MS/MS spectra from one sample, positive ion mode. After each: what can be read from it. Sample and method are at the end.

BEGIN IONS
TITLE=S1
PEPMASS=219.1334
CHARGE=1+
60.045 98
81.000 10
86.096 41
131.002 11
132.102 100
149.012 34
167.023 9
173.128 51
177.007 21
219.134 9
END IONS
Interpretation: Assigned ions: 173.128 C8H17N2O2+, 132.102 C6H14NO2+, 86.096 C5H12N+, 60.045 C2H6NO+. [M+H]+ of C9H18N2O4. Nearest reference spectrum Serylleucine, CC(C)CC(NC(=O)C(N)CO)C(=O)O; the fit is partial, so an isomer is as likely. Compound class: Organic acids and derivatives > Carboxylic acids and derivatives. Observed at 2.3 min.

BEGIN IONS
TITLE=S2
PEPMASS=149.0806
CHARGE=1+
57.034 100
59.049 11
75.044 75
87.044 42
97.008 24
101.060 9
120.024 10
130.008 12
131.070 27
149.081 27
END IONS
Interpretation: Main product ions: 131.070 C6H11O3+, 87.044 C4H7O2+, 75.044 C3H7O2+, 57.034 C3H5O+. Ion formula C6H13O4+; adduct and structure open. (p = 0.99). Observed at 2.4 min.

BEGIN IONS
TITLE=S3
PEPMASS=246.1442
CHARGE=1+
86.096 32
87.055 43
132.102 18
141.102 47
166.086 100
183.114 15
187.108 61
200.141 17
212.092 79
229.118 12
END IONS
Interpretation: Assigned ions: 187.108 C8H15N2O3+, 166.086 C9H12NO2+, 141.102 C7H13N2O+, 132.102 C6H14NO2+, 87.055 C3H7N2O+, 86.096 C5H12N+. Ion C10H20N3O4+, likely [M+H]+ of C10H19N3O4; structure open. Class: Carboxylic acids and derivatives. (p = 0.97). Observed at 2.4 min.
Structure candidates for C10H19N3O4 [M+H]+, most likely first: Asparaginyl-Isoleucine, CCC(C)C(NC(=O)C(N)CC(N)=O)C(=O)O: 0.18; Asn-Leu, CC(C)CC(NC(=O)C(N)CC(N)=O)C(=O)O: 0.04; not listed: 0.78

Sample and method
Sample origin: Pan troglodytes
MS platform: Q Exactive
Method: LC-MS/MS, Q Exactive, DDA
Material: feces
Extract: 50% methanol
Data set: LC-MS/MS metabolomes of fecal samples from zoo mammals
Tags: Feces
Accession: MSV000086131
